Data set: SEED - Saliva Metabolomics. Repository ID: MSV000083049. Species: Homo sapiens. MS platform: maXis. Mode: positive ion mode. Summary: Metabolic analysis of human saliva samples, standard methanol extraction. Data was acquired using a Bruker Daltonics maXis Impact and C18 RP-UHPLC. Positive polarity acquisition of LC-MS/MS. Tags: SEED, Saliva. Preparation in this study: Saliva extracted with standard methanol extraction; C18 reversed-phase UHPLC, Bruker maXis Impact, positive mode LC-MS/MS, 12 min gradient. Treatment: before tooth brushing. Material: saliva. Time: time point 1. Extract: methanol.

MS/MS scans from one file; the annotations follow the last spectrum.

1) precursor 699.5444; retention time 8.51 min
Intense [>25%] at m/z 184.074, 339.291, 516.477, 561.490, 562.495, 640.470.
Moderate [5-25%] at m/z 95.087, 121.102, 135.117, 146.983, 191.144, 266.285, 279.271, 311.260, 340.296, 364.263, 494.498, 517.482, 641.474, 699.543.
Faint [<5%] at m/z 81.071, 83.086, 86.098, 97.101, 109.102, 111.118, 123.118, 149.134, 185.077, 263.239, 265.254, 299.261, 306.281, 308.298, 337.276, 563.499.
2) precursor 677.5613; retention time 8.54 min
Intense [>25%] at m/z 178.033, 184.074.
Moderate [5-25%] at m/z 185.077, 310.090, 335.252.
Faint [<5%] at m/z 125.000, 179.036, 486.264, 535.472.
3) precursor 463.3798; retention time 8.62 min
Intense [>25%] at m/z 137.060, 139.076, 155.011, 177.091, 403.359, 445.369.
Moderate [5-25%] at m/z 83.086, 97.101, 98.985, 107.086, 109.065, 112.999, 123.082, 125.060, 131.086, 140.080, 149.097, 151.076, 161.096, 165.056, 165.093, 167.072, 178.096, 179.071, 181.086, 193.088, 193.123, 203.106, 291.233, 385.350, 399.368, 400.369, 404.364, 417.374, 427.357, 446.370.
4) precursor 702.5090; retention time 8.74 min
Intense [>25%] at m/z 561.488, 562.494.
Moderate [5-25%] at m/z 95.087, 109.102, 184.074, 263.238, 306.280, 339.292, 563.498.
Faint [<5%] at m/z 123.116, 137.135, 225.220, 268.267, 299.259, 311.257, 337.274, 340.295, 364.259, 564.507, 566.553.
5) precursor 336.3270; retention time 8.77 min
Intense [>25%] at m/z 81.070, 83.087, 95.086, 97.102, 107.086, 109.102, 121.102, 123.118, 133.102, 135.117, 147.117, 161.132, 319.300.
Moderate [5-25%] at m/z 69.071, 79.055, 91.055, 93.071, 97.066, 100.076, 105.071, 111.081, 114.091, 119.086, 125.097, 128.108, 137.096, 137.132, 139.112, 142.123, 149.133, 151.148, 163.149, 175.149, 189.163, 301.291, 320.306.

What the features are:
1 (699.5444): Ion formula C37H77N2NaO6P+; adduct and structure open. Another ion of the same compound would help confirm this.
Peaks: 81.071 = C6H9+; 86.098 = C5H12N+; 95.087 = C7H11+; 109.102 = C8H13+; 121.102 = C9H13+; 135.117 = C10H15+; 146.983 = C2H5NaO4P+; 191.144 = C13H19O+; 263.239 = C18H31O+; 266.285 = C18H36N+; 640.470 = C34H68NNaO6P+ (loss of C3H9N); 699.543 = C37H77N2NaO6P+ precursor
2 (677.5613): SM 32:0;O2, C37H77N2O6P, [M+H]+; sphingomyelin by its class-specific fragments. Sum composition; the individual chains are not resolved.
Peaks: 184.074 = C5H15NO4P+
3 (463.3798): Best ion formula, uncertain: C29H51O4+. Confidence 0.81.
Peaks: 83.086 = C6H11+; 97.101 = C7H13+; 107.086 = C8H11+; 109.065 = C7H9O+; 125.060 = C7H9O2+; 131.086 = C10H11+; 137.060 = C8H9O2+; 139.076 = C8H11O2+; 149.097 = C10H13O+; 151.076 = C9H11O2+; 161.096 = C11H13O+; 165.056 = C9H9O3+; 177.091 = C11H13O2+; 179.071 = C10H11O3+; 181.086 = C10H13O3+; 193.123 = C12H17O2+; 291.233 = C19H31O2+ (loss of C10H20O2); 403.359 = C27H47O2+ (loss of C2H4O2); 417.374 = C28H49O2+ (loss of CH2O2); 427.357 = C29H47O2+ (loss of 2 H2O); 445.369 = C29H49O3+ (loss of H2O)
4 (702.5090): Ion formula C38H73NO8P+; adduct and structure open. Class: Glycerophospholipids.
Peaks: 95.087 = C7H11+; 109.102 = C8H13+; 184.074 = C5H15NO4P+; 263.238 = C18H31O+; 306.280 = C20H36NO+; 339.292 = C21H39O3+; 561.488 = C36H65O4+ (loss of C2H8NO4P)
5 (336.3270): Ion C22H42NO+, likely [M+H]+ of C22H41NO; structure open.
Peaks: 79.055 = C6H7+; 81.070 = C6H9+; 83.087 = C6H11+; 91.055 = C7H7+; 93.071 = C7H9+; 95.086 = C7H11+; 97.102 = C7H13+; 100.076 = C5H10NO+; 105.071 = C8H9+; 107.086 = C8H11+; 109.102 = C8H13+; 111.081 = C7H11O+; 114.091 = C6H12NO+; 119.086 = C9H11+; 121.102 = C9H13+; 123.118 = C9H15+; 125.097 = C8H13O+; 128.108 = C7H14NO+; 133.102 = C10H13+; 135.117 = C10H15+; 137.096 = C9H13O+ (loss of C13H29N); 137.132 = C10H17+ (loss of C12H25NO); 139.112 = C9H15O+ (loss of C13H27N); 142.123 = C8H16NO+ (loss of C14H26); 147.117 = C11H15+ (loss of C11H27NO); 149.133 = C11H17+ (loss of C11H25NO); 151.148 = C11H19+ (loss of C11H23NO); 161.132 = C12H17+ (loss of C10H25NO); 163.149 = C12H19+ (loss of C10H23NO); 175.149 = C13H19+ (loss of C9H23NO); 301.291 = C22H37+ (loss of H2O + NH3); 319.300 = C22H39O+ (loss of NH3)
